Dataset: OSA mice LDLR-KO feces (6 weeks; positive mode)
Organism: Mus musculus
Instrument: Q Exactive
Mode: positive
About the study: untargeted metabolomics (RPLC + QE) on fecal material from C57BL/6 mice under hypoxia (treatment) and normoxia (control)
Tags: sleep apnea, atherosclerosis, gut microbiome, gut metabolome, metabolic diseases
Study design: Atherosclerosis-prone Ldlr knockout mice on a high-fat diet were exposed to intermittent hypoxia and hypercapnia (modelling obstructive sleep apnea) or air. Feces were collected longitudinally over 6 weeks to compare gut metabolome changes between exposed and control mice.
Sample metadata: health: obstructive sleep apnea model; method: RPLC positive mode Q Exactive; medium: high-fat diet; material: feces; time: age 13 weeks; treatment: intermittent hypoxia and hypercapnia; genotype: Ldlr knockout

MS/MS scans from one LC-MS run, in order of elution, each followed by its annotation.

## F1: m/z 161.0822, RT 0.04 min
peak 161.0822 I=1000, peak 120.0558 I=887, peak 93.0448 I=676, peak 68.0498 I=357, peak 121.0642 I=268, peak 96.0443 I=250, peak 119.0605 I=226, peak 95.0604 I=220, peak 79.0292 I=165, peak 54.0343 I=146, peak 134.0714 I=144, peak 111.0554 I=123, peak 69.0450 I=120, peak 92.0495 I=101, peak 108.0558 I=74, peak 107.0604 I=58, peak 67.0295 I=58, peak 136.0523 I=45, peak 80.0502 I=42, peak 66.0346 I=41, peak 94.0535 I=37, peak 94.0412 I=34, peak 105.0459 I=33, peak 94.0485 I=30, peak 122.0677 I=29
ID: Ion formula C8H9N4+; adduct and structure open.
Peak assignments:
54.0343: C3H4N+
66.0346: C4H4N+ (C4H5N3 lost)
67.0295: C3H3N2+ (C5H6N2 lost)
68.0498: C4H6N+ (C4H3N3 lost)
69.0450: C3H5N2+ (C5H4N2 lost)
79.0292: C4H3N2+ (C4H6N2 lost)
80.0502: C5H6N+ (C3H3N3 lost)
92.0495: C6H6N+ (C2H3N3 lost)
93.0448: C5H5N2+ (C3H4N2 lost)
95.0604: C5H7N2+ (C3H2N2 lost)
107.0604: C6H7N2+ (C2H2N2 lost)
108.0558: C5H6N3+ (C3H3N lost)
119.0605: C7H7N2+ (CH2N2 lost)
120.0558: C6H6N3+ (C2H3N lost)
134.0714: C7H8N3+ (HCN lost)
161.0822: precursor

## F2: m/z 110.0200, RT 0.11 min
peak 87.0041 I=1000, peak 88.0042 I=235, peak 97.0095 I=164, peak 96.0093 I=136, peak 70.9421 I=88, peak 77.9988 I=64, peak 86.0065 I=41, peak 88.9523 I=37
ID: Not annotated.

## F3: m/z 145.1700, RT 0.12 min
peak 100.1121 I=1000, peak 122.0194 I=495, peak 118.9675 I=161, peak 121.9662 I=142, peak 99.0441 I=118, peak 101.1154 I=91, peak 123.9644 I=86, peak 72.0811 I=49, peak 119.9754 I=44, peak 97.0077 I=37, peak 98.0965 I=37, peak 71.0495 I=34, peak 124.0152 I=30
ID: C8H21N2+; most likely C8H20N2 as [M+H]+. No structure assigned. Class: Organonitrogen compounds.
Peak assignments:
72.0811: C4H10N+ (C4H11N lost)
100.1121: C6H14N+ (C2H7N lost)

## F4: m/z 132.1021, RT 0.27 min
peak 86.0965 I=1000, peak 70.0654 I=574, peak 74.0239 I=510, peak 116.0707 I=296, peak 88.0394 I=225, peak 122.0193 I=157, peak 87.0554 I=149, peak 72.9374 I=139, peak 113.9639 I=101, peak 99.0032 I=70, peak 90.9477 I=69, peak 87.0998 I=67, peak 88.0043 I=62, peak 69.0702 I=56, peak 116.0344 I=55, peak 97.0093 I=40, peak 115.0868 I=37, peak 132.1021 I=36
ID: Ion formula C6H14NO2+; adduct and structure open. Class: Carboxylic acids and derivatives. Possibly formed in the source.
Peak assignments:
69.0702: C5H9+ (CH5NO2 lost)
70.0654: C4H8N+ (C2H6O2 lost)
74.0239: C2H4NO2+ (C4H10 lost)
86.0965: C5H12N+ (CH2O2 lost)
88.0394: C3H6NO2+ (C3H8 lost)
116.0707: C5H10NO2+ (CH4 lost)
132.1021: precursor

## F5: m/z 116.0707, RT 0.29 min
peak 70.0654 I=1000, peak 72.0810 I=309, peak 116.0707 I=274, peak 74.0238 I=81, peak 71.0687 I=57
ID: Ion formula C5H10NO2+; adduct and structure open. Class: Carboxylic acids and derivatives. Possibly formed in the source.
Peak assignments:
70.0654: C4H8N+ (CH2O2 lost)
72.0810: C4H10N+ (CO2 lost)
74.0238: C2H4NO2+ (C3H6 lost)
116.0707: precursor

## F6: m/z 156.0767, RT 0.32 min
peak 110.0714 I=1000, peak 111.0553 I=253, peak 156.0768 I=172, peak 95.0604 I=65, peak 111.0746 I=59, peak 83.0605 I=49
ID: [M+H]+, C6H9N3O2, NC(Cc1cnc[nH]1)C(=O)O, histidine [level 2]. Class: Organic acids and derivatives / Carboxylic acids and derivatives.
Peak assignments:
83.0605: C4H7N2+ from *Cc1cnc[nH]1
95.0604: C5H7N2+ (CH3NO2 lost)
110.0714: C5H8N3+ histidine immonium
156.0768: precursor

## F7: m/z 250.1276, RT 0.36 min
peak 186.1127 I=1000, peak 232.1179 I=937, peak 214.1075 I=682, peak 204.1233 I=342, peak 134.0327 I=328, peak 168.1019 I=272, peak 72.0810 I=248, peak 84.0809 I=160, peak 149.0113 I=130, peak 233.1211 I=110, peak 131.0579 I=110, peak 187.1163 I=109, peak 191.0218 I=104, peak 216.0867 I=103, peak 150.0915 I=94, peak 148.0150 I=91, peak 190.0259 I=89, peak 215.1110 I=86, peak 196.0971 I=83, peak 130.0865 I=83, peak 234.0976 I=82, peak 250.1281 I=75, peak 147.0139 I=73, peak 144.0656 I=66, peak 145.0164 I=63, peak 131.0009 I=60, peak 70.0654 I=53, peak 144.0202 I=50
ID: C10H20NO6+; most likely C10H19NO6 as [M+H]+. No structure assigned. Class: Carboxylic acids and derivatives.
Peak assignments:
70.0654: C4H8N+
72.0810: C4H10N+
84.0809: C5H10N+
130.0865: C6H12NO2+
144.0656: C6H10NO3+
150.0915: C9H12NO+
168.1019: C9H14NO2+ (CH6O4 lost)
186.1127: C9H16NO3+ (CH2O2 + H2O lost)
196.0971: C10H14NO3+ (3 H2O lost)
204.1233: C9H18NO4+ (CH2O2 lost)
214.1075: C10H16NO4+ (2 H2O lost)
216.0867: C9H14NO5+ (CH6O lost)
232.1179: C10H18NO5+ (H2O lost)
234.0976: C9H16NO6+ (CH4 lost)
250.1281: precursor
Chance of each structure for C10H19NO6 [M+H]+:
14% CC(C)C(NCC1(O)OCC(O)C1O)C(=O)O (in silico)
13% CC(C)C(NCC(=O)C(O)C(O)CO)C(=O)O
4% O=C(O)CCCCNCC1(O)OCC(O)C1O
69% other

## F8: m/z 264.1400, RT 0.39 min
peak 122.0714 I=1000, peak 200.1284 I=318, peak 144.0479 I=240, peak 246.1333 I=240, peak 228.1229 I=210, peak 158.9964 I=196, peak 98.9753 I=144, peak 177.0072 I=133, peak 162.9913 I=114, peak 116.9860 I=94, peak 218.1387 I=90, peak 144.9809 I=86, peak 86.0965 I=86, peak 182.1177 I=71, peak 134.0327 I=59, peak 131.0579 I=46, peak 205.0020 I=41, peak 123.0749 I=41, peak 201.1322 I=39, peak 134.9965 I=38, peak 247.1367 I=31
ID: Unassigned.

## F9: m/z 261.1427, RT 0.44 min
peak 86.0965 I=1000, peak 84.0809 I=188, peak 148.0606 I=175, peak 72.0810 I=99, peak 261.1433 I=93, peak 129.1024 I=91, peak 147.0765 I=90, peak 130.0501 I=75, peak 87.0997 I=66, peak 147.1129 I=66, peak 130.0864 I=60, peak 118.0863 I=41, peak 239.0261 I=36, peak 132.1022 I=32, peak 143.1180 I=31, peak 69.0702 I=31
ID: Neutral formula C11H20N2O5 ([M+H]+); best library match Leu-Glu, SMILES CC(C)CC(N)C(=O)NC(CCC(=O)O)C(=O)O. No standard was run, so an isomer is possible. Belongs to Organic acids and derivatives > Carboxylic acids and derivatives.
Peak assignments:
69.0702: C5H9+
72.0810: C4H10N+
84.0809: C5H10N+
86.0965: C5H12N+
118.0863: C5H12NO2+
129.1024: C6H13N2O+
130.0501: C5H8NO3+
130.0864: C6H12NO2+
143.1180: C7H15N2O+
147.0765: C5H11N2O3+
147.1129: C6H15N2O2+
148.0606: C5H10NO4+
261.1433: precursor

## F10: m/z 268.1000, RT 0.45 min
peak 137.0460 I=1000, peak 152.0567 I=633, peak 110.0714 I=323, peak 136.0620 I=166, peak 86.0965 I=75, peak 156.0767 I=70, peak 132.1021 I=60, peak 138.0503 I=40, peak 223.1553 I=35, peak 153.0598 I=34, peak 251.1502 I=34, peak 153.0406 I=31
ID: Unassigned.

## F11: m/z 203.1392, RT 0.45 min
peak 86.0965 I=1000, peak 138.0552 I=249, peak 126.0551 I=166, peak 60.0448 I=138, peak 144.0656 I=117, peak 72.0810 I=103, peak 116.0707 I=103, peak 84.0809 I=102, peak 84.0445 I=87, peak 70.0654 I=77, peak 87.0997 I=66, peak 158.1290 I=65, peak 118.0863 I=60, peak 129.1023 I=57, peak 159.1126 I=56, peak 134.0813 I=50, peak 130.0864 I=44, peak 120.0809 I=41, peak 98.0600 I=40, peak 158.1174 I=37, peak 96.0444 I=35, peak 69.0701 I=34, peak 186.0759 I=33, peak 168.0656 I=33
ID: C9H19N2O3+; most likely C9H18N2O3 as [M+H]+. No structure assigned. Class: Carboxylic acids and derivatives.
Peak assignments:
60.0448: C2H6NO+
70.0654: C4H8N+
72.0810: C4H10N+
84.0445: C4H6NO+
84.0809: C5H10N+
86.0965: C5H12N+
98.0600: C5H8NO+
116.0707: C5H10NO2+ (C4H9NO lost)
118.0863: C5H12NO2+ (C4H7NO lost)
120.0809: C8H10N+ (CH9NO3 lost)
126.0551: C6H8NO2+ (C3H11NO lost)
129.1023: C6H13N2O+ (C3H6O2 lost)
130.0864: C6H12NO2+ (C3H7NO lost)
134.0813: C5H12NO3+ (C4H7N lost)
144.0656: C6H10NO3+ (C3H9N lost)
159.1126: C7H15N2O2+ (C2H4O lost)

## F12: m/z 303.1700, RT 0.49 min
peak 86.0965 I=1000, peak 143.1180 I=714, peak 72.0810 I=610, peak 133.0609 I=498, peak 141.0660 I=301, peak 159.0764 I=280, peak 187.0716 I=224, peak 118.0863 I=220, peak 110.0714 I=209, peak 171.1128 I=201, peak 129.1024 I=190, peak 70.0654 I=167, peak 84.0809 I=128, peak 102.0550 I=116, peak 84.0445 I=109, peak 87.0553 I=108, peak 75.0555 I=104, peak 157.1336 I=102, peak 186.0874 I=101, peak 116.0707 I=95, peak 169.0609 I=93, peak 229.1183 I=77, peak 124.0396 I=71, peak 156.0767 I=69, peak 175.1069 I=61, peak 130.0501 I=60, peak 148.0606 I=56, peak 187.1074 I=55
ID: Formula C17H22N2O3 ([M+H]+), rings plus double bonds: 8. No structure assigned.
Peak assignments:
70.0654: C4H8N+
72.0810: C4H10N+
75.0555: C2H7N2O+
84.0445: C4H6NO+
84.0809: C5H10N+
86.0965: C5H12N+
87.0553: C3H7N2O+
102.0550: C4H8NO2+
116.0707: C5H10NO2+
118.0863: C5H12NO2+
124.0396: C6H6NO2+
129.1024: C6H13N2O+
130.0501: C5H8NO3+
133.0609: C4H9N2O3+
141.0660: C6H9N2O2+
143.1180: C7H15N2O+
157.1336: C8H17N2O+
159.0764: C6H11N2O3+
169.0609: C7H9N2O3+
171.1128: C8H15N2O2+
175.1069: C7H15N2O3+
187.1074: C8H15N2O3+

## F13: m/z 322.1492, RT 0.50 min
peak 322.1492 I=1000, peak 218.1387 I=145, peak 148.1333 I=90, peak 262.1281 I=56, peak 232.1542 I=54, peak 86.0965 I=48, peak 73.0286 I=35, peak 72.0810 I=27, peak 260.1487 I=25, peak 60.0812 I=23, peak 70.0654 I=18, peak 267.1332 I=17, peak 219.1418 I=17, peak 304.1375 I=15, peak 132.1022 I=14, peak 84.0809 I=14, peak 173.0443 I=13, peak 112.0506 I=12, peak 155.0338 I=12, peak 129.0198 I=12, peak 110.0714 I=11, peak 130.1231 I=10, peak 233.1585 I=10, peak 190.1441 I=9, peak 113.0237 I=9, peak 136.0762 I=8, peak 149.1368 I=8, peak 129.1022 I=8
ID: Ion formula probably C13H24NO8+.
Peak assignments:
60.0812: C3H10N+
70.0654: C4H8N+
72.0810: C4H10N+
73.0286: C3H5O2+
84.0809: C5H10N+
86.0965: C5H12N+
113.0237: C5H5O3+
130.1231: C7H16NO+
132.1022: C6H14NO2+
136.0762: C8H10NO+
148.1333: C7H18NO2+
155.0338: C7H7O4+
173.0443: C7H9O5+
190.1441: C9H20NO3+
218.1387: C10H20NO4+
232.1542: C11H22NO4+ (C2H2O4 lost)
260.1487: C12H22NO5+ (CH2O3 lost)
262.1281: C11H20NO6+ (C2H4O2 lost)
304.1375: C13H22NO7+ (H2O lost)
322.1492: precursor

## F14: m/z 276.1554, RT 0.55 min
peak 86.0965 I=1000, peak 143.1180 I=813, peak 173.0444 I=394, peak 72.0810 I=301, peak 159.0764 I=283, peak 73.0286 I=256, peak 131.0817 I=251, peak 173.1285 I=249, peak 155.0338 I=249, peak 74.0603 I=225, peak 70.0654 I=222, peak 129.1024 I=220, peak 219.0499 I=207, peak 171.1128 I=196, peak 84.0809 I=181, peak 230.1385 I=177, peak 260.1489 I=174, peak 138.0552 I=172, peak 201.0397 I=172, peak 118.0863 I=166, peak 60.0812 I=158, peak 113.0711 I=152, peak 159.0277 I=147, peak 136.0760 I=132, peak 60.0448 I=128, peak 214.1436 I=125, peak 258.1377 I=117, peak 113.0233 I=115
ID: C11H22N3O5+; most likely C11H21N3O5 as [M+H]+. No structure assigned.
Peak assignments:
60.0448: C2H6NO+
60.0812: C3H10N+
70.0654: C4H8N+
72.0810: C4H10N+
73.0286: C3H5O2+
74.0603: C3H8NO+
84.0809: C5H10N+
86.0965: C5H12N+
113.0233: C5H5O3+
113.0711: C5H9N2O+
118.0863: C5H12NO2+
129.1024: C6H13N2O+
131.0817: C5H11N2O2+
136.0760: C8H10NO+
138.0552: C7H8NO2+
143.1180: C7H15N2O+
159.0764: C6H11N2O3+
171.1128: C8H15N2O2+
173.0444: C7H9O5+
173.1285: C8H17N2O2+
Chance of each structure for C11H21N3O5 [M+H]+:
8% Gly-Ile-Ser, CCC(C)C(NC(=O)CN)C(=O)NC(CO)C(=O)O
4% Gly-Leu-Ser, CC(C)CC(NC(=O)CN)C(=O)NC(CO)C(=O)O
88% other

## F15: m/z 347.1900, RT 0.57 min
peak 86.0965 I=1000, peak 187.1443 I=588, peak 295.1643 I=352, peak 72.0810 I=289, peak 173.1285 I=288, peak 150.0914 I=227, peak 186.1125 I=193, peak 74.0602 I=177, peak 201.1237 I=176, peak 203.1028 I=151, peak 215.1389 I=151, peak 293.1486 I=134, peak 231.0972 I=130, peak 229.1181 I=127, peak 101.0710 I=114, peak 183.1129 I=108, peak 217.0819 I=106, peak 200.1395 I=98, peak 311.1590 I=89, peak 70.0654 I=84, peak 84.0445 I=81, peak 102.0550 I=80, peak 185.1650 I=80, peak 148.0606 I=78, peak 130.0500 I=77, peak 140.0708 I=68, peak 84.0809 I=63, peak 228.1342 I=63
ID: C14H27N4O6+; most likely C14H26N4O6 as [M+H]+. No structure assigned.
Peak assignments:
70.0654: C4H8N+
72.0810: C4H10N+
74.0602: C3H8NO+
84.0445: C4H6NO+
84.0809: C5H10N+
86.0965: C5H12N+
101.0710: C4H9N2O+
102.0550: C4H8NO2+
130.0500: C5H8NO3+
140.0708: C7H10NO2+
148.0606: C5H10NO4+
150.0914: C9H12NO+
173.1285: C8H17N2O2+
183.1129: C9H15N2O2+
185.1650: C10H21N2O+
186.1125: C9H16NO3+
187.1443: C9H19N2O2+
200.1395: C9H18N3O2+
201.1237: C9H17N2O3+
203.1028: C8H15N2O4+
215.1389: C10H19N2O3+
217.0819: C8H13N2O5+
228.1342: C10H18N3O3+
229.1181: C10H17N2O4+
231.0972: C9H15N2O5+

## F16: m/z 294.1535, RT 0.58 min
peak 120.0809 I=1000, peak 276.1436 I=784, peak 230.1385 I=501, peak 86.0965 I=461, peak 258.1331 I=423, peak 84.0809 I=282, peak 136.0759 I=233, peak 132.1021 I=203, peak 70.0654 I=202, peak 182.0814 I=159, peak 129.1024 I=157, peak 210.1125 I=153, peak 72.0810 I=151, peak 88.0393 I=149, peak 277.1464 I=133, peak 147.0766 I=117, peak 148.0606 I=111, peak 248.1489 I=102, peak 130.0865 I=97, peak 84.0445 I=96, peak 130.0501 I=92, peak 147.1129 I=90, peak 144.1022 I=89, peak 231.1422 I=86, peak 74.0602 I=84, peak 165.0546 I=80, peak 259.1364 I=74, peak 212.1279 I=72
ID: C12H24NO7+; most likely C12H23NO7 as [M+H]+. No structure assigned. Class: Carboxylic acids and derivatives.
Peak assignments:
70.0654: C4H8N+
72.0810: C4H10N+
74.0602: C3H8NO+
84.0445: C4H6NO+
84.0809: C5H10N+
86.0965: C5H12N+
88.0393: C3H6NO2+
120.0809: C8H10N+
130.0501: C5H8NO3+
130.0865: C6H12NO2+
132.1021: C6H14NO2+
136.0759: C8H10NO+
144.1022: C7H14NO2+
148.0606: C5H10NO4+
165.0546: C9H9O3+
182.0814: C9H12NO3+
210.1125: C11H16NO3+ (CH8O4 lost)
212.1279: C11H18NO3+ (CH6O4 lost)
230.1385: C11H20NO4+ (CH2O2 + H2O lost)
248.1489: C11H22NO5+ (CH2O2 lost)
258.1331: C12H20NO5+ (2 H2O lost)
276.1436: C12H22NO6+ (H2O lost)
Chance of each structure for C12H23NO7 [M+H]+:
7% CC(C)CC(NC(C=O)C(O)C(O)C(O)CO)C(=O)O
6% CC(C)CC(NCC(=O)C(O)C(O)C(O)CO)C(=O)O
87% other

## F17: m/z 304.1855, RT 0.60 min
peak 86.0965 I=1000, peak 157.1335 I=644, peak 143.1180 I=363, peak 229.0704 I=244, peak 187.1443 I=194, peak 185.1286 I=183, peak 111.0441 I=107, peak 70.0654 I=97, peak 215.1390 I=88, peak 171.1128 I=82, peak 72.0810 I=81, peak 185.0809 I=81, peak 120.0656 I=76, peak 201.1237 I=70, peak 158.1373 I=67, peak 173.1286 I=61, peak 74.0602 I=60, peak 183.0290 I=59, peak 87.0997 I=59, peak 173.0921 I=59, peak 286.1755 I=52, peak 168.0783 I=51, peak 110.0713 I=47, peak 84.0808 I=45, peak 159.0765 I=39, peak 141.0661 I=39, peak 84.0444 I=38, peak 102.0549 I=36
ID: C13H26N3O5+; most likely C13H25N3O5 as [M+H]+. No structure assigned. Class: Polypeptides.
Peak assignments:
70.0654: C4H8N+
72.0810: C4H10N+
74.0602: C3H8NO+
84.0808: C5H10N+
86.0965: C5H12N+
110.0713: C5H8N3+
111.0441: C6H7O2+
120.0656: C4H10NO3+
143.1180: C7H15N2O+
157.1335: C8H17N2O+
171.1128: C8H15N2O2+
173.0921: C7H13N2O3+
173.1286: C8H17N2O2+
185.0809: C9H13O4+
185.1286: C9H17N2O2+
187.1443: C9H19N2O2+
201.1237: C9H17N2O3+
215.1390: C10H19N2O3+ (C3H7NO2 lost)
286.1755: C13H24N3O4+ (H2O lost)
Chance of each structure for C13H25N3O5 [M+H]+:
24% Ile-Ala-Thr, CCC(C)C(N)C(=O)NC(C)C(=O)NC(C(=O)O)C(C)O
6% Leu-Ala-Thr, CC(C)CC(N)C(=O)NC(C)C(=O)NC(C(=O)O)C(C)O
70% other

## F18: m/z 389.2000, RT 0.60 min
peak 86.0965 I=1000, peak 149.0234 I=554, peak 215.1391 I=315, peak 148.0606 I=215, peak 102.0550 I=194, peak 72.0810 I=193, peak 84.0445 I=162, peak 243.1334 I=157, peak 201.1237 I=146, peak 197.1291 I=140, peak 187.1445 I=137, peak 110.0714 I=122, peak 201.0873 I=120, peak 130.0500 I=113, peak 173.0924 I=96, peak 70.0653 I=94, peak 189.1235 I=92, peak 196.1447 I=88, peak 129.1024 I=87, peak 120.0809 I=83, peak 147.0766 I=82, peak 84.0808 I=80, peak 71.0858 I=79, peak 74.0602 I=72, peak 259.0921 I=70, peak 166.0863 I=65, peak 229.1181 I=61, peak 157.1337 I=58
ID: C16H29N4O7+; most likely C16H28N4O7 as [M+H]+. No structure assigned. Class: Polypeptides.
Peak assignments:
70.0653: C4H8N+
71.0858: C5H11+
72.0810: C4H10N+
74.0602: C3H8NO+
84.0445: C4H6NO+
84.0808: C5H10N+
86.0965: C5H12N+
102.0550: C4H8NO2+
110.0714: C5H8N3+
120.0809: C8H10N+
129.1024: C6H13N2O+
130.0500: C5H8NO3+
147.0766: C5H11N2O3+
148.0606: C5H10NO4+
149.0234: C8H5O3+
157.1337: C8H17N2O+
166.0863: C9H12NO2+
173.0924: C7H13N2O3+
187.1445: C9H19N2O2+
189.1235: C8H17N2O3+
196.1447: C10H18N3O+
197.1291: C10H17N2O2+
201.0873: C8H13N2O4+
201.1237: C9H17N2O3+
215.1391: C10H19N2O3+
229.1181: C10H17N2O4+
243.1334: C11H19N2O4+
259.0921: C10H15N2O6+

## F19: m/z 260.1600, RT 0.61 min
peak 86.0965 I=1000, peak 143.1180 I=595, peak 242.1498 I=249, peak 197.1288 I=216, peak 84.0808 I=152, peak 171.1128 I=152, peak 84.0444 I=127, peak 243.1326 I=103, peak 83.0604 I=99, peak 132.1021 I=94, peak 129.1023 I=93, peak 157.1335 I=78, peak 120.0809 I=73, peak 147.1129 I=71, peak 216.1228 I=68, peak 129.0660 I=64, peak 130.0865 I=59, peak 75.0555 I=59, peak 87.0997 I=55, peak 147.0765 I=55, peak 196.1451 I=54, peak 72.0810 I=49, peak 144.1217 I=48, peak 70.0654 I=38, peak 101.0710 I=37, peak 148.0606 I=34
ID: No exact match. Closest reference: Gly-Ile, CCC(C)C(NC(=O)CN)C(=O)O ([M+H]+ 189.1234), shifted by +71.0371 (+C3H5NO). So [M+H]+ of C11H21N3O4. The scaffold is a hypothesis.
Peak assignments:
70.0654: C4H8N+
72.0810: C4H10N+
75.0555: C2H7N2O+
84.0444: C4H6NO+
84.0808: C5H10N+
86.0965: C5H12N+
120.0809: C8H10N+
129.1023: C6H13N2O+
130.0865: C6H12NO2+
132.1021: C6H14NO2+
143.1180: C7H15N2O+
147.1129: C6H15N2O2+
157.1335: C8H17N2O+
171.1128: C8H15N2O2+ (C3H7NO2 lost)
197.1288: C10H17N2O2+ (CH5NO2 lost)
242.1498: C11H20N3O3+ (H2O lost)
243.1326: C11H19N2O4+ (NH3 lost)

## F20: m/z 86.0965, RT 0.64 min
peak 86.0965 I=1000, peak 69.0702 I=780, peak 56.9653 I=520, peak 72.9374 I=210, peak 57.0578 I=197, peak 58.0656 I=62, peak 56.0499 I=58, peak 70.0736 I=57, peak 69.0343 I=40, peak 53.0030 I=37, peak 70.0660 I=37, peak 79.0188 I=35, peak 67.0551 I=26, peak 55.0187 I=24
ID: Ion formula C5H12N+; adduct and structure open.
Peak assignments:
56.0499: C3H6N+ (C2H6 lost)
58.0656: C3H8N+ (C2H4 lost)
69.0702: C5H9+ (NH3 lost)
70.0660: C4H8N+ (CH4 lost)
86.0965: precursor
Chance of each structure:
5% 1-amino-2-methylbutan-2-ol, CCC(C)(O)CN as [M+H-H2O]+
5% 2-methylbutan-1-imine, CCC(C)C=N as [M+H]+
90% other

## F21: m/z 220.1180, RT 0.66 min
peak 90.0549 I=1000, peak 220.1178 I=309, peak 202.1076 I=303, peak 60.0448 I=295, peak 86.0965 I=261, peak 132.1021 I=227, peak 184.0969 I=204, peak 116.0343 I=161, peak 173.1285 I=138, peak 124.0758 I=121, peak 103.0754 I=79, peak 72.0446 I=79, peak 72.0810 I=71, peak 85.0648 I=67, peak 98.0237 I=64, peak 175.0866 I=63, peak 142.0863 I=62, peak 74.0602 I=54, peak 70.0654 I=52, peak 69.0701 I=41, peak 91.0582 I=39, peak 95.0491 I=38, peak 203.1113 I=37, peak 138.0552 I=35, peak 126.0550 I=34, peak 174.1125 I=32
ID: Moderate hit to pantothenic acid, CC(C)(CO)C(O)C(=O)NCCC(=O)O; C9H17NO5 as [M+H]+. The formula is firmer than the structure. Class: Organic oxygen compounds > Organooxygen compounds.
Peak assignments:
69.0701: C5H9+
72.0446: C3H6NO+
85.0648: C5H9O+
86.0965: C5H12N+
90.0549: C3H8NO2+
95.0491: C6H7O+
98.0237: C4H4NO2+
103.0754: C5H11O2+
116.0343: C4H6NO3+
124.0758: C7H10NO+ (C2H8O4 lost)
142.0863: C7H12NO2+ (C2H6O3 lost)
174.1125: C8H16NO3+ (CH2O2 lost)
184.0969: C9H14NO3+ (2 H2O lost)
202.1076: C9H16NO4+ (H2O lost)
220.1178: precursor

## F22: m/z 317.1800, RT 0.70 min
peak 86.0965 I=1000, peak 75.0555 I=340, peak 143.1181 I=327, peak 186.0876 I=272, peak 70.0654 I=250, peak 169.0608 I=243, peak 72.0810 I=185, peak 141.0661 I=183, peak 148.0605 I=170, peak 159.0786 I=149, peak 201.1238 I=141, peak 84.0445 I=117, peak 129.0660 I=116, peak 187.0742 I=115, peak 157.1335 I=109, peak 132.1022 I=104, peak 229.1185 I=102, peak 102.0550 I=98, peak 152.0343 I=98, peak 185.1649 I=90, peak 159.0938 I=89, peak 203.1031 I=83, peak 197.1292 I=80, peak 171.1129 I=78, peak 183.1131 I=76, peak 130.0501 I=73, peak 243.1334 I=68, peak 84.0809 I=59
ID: C13H25N4O5+; most likely C13H24N4O5 as [M+H]+. No structure assigned. Class: Carboxylic acids and derivatives.
Peak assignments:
70.0654: C4H8N+
72.0810: C4H10N+
75.0555: C2H7N2O+
84.0445: C4H6NO+
84.0809: C5H10N+
86.0965: C5H12N+
102.0550: C4H8NO2+
129.0660: C5H9N2O2+
130.0501: C5H8NO3+
132.1022: C6H14NO2+
141.0661: C6H9N2O2+
143.1181: C7H15N2O+
148.0605: C5H10NO4+
152.0343: C7H6NO3+
157.1335: C8H17N2O+
169.0608: C7H9N2O3+
171.1129: C8H15N2O2+
183.1131: C9H15N2O2+
185.1649: C10H21N2O+
186.0876: C7H12N3O3+
197.1292: C10H17N2O2+
201.1238: C9H17N2O3+
203.1031: C8H15N2O4+
229.1185: C10H17N2O4+ (C3H8N2O lost)
243.1334: C11H19N2O4+ (C2H6N2O lost)
